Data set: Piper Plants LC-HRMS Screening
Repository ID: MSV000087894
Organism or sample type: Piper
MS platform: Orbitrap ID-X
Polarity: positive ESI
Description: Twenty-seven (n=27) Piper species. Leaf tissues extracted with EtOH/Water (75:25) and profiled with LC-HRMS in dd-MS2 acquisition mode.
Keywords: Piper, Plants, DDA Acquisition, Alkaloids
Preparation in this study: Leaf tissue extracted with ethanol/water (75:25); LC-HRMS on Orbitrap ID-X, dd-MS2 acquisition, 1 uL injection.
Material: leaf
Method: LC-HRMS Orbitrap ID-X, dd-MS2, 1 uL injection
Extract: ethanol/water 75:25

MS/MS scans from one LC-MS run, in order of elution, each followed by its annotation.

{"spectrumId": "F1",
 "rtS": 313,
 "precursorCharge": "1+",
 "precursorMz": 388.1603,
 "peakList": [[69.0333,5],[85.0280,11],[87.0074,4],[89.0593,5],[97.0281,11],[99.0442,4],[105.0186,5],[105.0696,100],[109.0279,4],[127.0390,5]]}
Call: C17H26NO9+; most likely C17H22O9 as [M+NH4]+. No structure assigned.
Fragment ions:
- 69.0333 = C4H5O+
- 85.0280 = C4H5O2+
- 87.0074 = C3H3O3+
- 89.0593 = C4H9O2+
- 97.0281 = C5H5O2+
- 99.0442 = C5H7O2+
- 105.0186 = C3H5O4+
- 105.0696 = C8H9+
- 127.0390 = C6H7O3+
Ranked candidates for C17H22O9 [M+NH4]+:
- CC(OC1OC(COC(=O)CC(=O)O)C(O)C(O)C1O)c1ccccc1 (in silico): 19%
- O=C(O)CC(=O)OCC1OC(OCCc2ccccc2)C(O)C(O)C1O (in silico): 3%
- something else: 78%

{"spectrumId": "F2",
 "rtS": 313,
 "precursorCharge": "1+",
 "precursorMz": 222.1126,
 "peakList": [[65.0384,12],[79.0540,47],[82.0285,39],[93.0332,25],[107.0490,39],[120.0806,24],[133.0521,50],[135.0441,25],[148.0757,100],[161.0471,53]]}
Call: C12H16NO3+; most likely C12H15NO3 as [M+H]+. No structure assigned.
Fragment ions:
- 65.0384 = C5H5+
- 79.0540 = C6H7+
- 82.0285 = C4H4NO+
- 93.0332 = C6H5O+
- 107.0490 = C7H7O+
- 120.0806 = C8H10N+
- 133.0521 = C8H7NO+•
- 135.0441 = C8H7O2+ (C4H9NO lost)
- 148.0757 = C9H10NO+ (C3H6O2 lost)
- 161.0471 = C9H7NO2+•

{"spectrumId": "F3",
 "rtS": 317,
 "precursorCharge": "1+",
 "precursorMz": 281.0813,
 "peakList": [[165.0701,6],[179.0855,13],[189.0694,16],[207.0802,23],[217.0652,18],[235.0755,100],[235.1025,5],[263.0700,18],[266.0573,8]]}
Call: Ion formula C17H13O4+; adduct and structure open.
Fragment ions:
- 165.0701 = C13H9+
- 179.0855 = C14H11+
- 189.0694 = C15H9+ (C2H4O4 lost)
- 207.0802 = C15H11O+ (C2H2O3 lost)
- 217.0652 = C16H9O+ (CH2O2 + H2O lost)
- 235.0755 = C16H11O2+ (CH2O2 lost)
- 263.0700 = C17H11O3+ (H2O lost)

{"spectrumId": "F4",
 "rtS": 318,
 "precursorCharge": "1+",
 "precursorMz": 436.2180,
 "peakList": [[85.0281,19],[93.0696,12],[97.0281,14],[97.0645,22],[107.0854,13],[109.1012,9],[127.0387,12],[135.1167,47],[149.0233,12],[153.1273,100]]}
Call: C19H34NO10+; most likely C19H30O10 as [M+NH4]+. No structure assigned.
Fragment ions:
- 85.0281 = C4H5O2+
- 93.0696 = C7H9+
- 97.0281 = C5H5O2+
- 97.0645 = C6H9O+
- 107.0854 = C8H11+
- 109.1012 = C8H13+
- 127.0387 = C6H7O3+
- 135.1167 = C10H15+
- 149.0233 = C8H5O3+
- 153.1273 = C10H17O+

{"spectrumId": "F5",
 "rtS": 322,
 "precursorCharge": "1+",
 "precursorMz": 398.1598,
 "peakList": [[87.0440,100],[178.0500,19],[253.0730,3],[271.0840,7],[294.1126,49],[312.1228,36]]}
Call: Ion formula probably C22H24NO6+.
Fragment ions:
- 87.0440 = C4H7O2+
- 178.0500 = C9H8NO3+
- 294.1126 = C18H16NO3+
- 312.1228 = C18H18NO4+ (C4H6O2 lost)
